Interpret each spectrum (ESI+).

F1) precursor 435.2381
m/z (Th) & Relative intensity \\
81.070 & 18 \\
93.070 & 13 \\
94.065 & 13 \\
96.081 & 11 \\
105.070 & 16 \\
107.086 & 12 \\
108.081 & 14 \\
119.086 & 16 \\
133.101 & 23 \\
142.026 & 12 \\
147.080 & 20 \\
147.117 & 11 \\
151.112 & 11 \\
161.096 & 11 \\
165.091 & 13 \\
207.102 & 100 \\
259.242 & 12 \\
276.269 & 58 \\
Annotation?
Ion formula C24H35O7+; adduct and structure open. Elutes at 8.4 min.

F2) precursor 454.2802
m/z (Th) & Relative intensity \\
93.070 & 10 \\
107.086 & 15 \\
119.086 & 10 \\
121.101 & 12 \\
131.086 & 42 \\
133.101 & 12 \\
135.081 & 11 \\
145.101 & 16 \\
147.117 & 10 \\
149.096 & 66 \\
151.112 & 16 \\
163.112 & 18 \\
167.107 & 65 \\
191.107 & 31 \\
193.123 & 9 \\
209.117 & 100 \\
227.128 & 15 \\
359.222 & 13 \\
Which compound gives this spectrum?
Ion C24H40NO7+, likely [M+NH4]+ of C24H36O7; structure open. Elutes at 8.1 min.

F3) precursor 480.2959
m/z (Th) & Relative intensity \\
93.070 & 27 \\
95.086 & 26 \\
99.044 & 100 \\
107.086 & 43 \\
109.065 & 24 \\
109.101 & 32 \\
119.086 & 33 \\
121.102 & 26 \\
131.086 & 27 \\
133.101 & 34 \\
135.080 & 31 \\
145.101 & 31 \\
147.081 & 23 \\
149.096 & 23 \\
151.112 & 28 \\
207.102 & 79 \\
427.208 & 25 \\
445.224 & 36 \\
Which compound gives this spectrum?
Ion C26H42NO7+, likely [M+NH4]+ of C26H38O7; structure open. Elutes at 8.3 min.

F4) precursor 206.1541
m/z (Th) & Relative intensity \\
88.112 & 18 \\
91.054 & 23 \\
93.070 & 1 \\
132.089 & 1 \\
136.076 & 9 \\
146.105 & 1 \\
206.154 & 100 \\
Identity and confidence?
Ion C13H20NO+, likely [M+H]+ of C13H19NO; structure open. Class: Benzene and substituted derivatives. Elutes at 8.3 min.
Candidates for C13H19NO [M+H]+, with the chance of each: N-pentyl-2-phenylacetamide, CCCCCNC(=O)Cc1ccccc1: 9%; N-(2-methylbutyl)-2-phenylacetamide, CCC(C)CNC(=O)Cc1ccccc1: 7%; something else: 84%

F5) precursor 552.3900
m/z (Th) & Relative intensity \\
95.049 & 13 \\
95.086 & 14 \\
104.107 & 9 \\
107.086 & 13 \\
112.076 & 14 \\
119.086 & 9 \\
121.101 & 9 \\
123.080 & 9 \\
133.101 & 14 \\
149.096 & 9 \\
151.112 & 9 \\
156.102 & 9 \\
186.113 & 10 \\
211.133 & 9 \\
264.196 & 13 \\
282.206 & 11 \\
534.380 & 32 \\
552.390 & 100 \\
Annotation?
Ion formula C31H54NO7+; adduct and structure open. Elutes at 8.4 min.

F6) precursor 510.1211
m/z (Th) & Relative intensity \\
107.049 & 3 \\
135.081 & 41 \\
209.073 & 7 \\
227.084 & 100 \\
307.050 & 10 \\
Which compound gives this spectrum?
Unassigned. Elutes at 8.5 min.

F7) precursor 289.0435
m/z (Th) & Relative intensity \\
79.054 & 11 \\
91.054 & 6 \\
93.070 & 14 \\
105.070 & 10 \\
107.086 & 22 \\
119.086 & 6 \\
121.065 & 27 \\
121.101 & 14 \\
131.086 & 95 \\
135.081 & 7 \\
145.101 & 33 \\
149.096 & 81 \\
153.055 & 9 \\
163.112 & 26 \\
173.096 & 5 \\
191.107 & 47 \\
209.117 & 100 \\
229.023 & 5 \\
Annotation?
Ion C12H18BrO3+, likely [M+H]+ of C12H17BrO3; structure open. Elutes at 8.4 min.

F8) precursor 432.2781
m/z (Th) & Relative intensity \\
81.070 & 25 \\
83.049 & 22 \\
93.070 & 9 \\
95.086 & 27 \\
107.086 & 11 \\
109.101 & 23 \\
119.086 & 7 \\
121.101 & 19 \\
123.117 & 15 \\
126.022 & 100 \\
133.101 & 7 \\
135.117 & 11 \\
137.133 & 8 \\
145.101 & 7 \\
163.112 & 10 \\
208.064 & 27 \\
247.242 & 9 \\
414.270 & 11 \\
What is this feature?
Ion C22H42NO5S+, likely [M+H]+ of C22H41NO5S; structure open. Elutes at 8.1 min.

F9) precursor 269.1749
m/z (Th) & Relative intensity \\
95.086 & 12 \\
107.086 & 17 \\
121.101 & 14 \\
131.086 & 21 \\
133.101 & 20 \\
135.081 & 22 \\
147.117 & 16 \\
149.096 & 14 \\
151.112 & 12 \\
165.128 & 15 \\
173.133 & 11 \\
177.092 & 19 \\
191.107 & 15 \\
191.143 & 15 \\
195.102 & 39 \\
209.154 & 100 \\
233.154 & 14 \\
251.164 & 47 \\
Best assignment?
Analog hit: 4-hydroxy-2,6,9,9-tetramethylcycloundeca-2,6,10-trien-1-one | CC1=CCC(C)(C)C=CC(=O)C(C)=CC(O)C1 | [M+H]+ | delta +34.0055 | +H2O2. 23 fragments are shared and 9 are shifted. That gives C15H24O4 ([M+H]+). The scaffold is a hypothesis. Elutes at 8.2 min.

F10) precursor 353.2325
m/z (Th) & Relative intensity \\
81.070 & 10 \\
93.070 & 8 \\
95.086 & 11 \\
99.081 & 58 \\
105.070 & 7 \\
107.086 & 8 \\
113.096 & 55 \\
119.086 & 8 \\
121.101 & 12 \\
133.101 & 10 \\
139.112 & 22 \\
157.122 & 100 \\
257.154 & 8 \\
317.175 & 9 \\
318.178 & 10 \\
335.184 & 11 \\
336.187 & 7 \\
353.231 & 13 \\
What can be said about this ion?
Ion formula C20H33O5+; adduct and structure open. Elutes at 8.0 min.

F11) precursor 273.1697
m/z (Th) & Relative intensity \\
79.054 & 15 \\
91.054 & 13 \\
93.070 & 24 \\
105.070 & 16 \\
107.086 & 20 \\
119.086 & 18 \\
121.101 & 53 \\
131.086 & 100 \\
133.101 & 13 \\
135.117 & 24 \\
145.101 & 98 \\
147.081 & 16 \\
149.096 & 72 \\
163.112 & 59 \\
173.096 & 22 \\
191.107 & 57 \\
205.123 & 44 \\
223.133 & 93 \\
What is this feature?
Ion C14H25O5+, likely [M+H]+ of C14H24O5; structure open. Elutes at 8.2 min.

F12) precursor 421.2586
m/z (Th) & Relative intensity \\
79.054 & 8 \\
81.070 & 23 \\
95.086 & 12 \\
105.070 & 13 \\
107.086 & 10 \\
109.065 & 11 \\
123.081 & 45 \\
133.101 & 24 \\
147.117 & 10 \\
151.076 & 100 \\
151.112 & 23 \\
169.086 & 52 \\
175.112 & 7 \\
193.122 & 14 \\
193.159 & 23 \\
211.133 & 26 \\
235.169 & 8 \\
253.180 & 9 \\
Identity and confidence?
Ion formula C24H37O6+; adduct and structure open. Elutes at 8.4 min.

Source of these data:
Source given for the study: Ocean Environmental Samples
Instrument: Q Exactive
Study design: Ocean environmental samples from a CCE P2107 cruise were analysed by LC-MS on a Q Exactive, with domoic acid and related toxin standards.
Method: Q Exactive
Setting: ocean, CCE P2107 cruise
Project: 220420 CCEP2107JA EnvMetabOrbi
MassIVE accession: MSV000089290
